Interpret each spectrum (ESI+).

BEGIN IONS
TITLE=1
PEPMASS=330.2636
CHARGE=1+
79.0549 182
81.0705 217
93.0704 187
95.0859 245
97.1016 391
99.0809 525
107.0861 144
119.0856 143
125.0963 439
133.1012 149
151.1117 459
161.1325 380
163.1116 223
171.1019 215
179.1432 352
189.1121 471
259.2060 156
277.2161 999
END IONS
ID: The ion is C18H36NO4+. Elutes at 9.2 min.
Peaks: 79.0549: C6H7+; 81.0705: C6H9+; 93.0704: C7H9+; 95.0859: C7H11+; 97.1016: C7H13+; 99.0809: C6H11O+; 107.0861: C8H11+; 119.0856: C9H11+; 125.0963: C8H13O+; 133.1012: C10H13+; 151.1117: C10H15O+; 161.1325: C12H17+; 163.1116: C11H15O+; 171.1019: C9H15O3+; 179.1432: C12H19O+; 189.1121: C9H17O4+; 259.2060: C18H27O+ loss of H9NO3; 277.2161: C18H29O2+ loss of 2 H2O + NH3

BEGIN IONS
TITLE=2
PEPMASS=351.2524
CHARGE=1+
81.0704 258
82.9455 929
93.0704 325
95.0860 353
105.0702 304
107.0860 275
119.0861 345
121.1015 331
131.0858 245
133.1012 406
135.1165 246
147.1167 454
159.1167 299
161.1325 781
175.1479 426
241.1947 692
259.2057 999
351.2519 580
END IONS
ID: The ion is C21H35O4+. Elutes at 9.3 min.
Peaks: 81.0704: C6H9+; 93.0704: C7H9+; 95.0860: C7H11+; 105.0702: C8H9+; 107.0860: C8H11+; 119.0861: C9H11+; 121.1015: C9H13+; 131.0858: C10H11+; 133.1012: C10H13+; 135.1165: C10H15+; 147.1167: C11H15+; 159.1167: C12H15+; 161.1325: C12H17+; 175.1479: C13H19+; 241.1947: C18H25+; 259.2057: C18H27O+ loss of C3H8O3; 351.2519: C21H35O4+ (precursor)

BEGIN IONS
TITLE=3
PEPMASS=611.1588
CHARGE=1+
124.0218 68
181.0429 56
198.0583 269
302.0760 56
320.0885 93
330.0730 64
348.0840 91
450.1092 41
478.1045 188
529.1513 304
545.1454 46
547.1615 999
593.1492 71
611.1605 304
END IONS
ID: Unknown. Elutes at 9.3 min.

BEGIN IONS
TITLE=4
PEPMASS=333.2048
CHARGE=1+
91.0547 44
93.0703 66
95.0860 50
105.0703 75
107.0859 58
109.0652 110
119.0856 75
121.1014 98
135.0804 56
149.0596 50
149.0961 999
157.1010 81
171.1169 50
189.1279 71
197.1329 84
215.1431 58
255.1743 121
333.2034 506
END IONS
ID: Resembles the [M+H]+ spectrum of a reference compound (CC(C)C1=CC2=CCC3C(C)(C(=O)O)CCCC3(C)C2CC1=O, m/z 317.2111); the precursor differs by +O. That gives C20H28O4 ([M+H]+). Treat the relationship as a lead only. Elutes at 9.3 min.
Peaks: 91.0547: C7H7+; 93.0703: C7H9+; 95.0860: C7H11+; 105.0703: C8H9+; 107.0859: C8H11+; 109.0652: C7H9O+; 119.0856: C9H11+; 121.1014: C9H13+; 135.0804: C9H11O+; 149.0596: C9H9O2+; 149.0961: C10H13O+; 157.1010: C12H13+; 171.1169: C13H15+; 189.1279: C13H17O+; 197.1329: C15H17+; 333.2034: C20H29O4+ (precursor)

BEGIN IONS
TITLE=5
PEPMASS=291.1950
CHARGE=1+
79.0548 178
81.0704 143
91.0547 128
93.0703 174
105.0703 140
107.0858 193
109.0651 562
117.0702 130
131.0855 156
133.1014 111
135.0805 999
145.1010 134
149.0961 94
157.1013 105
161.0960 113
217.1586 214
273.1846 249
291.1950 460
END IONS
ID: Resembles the [M+H]+ spectrum of nandrolone (CC12CCC3C4=C(CCC3C1CCC2O)CC(=O)CC4, m/z 275.2006); the precursor differs by +O. Ion C18H27O3+, neutral C18H26O3. The formula is firmer than the structure. Elutes at 9.3 min.
Peaks: 79.0548: C6H7+; 81.0704: C6H9+; 91.0547: C7H7+; 93.0703: C7H9+; 105.0703: C8H9+; 107.0858: C8H11+; 109.0651: C7H9O+; 117.0702: C9H9+; 131.0855: C10H11+; 133.1014: C10H13+; 135.0805: C9H11O+; 145.1010: C11H13+; 149.0961: C10H13O+; 157.1013: C12H13+; 161.0960: C11H13O+; 273.1846: C18H25O2+ loss of H2O; 291.1950: C18H27O3+ (precursor)

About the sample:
Source given for the study: environmental samples
Mass spectrometer: Q Exactive
Preparation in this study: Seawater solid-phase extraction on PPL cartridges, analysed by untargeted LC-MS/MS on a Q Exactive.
Material: coastal sea water DOM
Extract: PPL solid-phase extraction
Data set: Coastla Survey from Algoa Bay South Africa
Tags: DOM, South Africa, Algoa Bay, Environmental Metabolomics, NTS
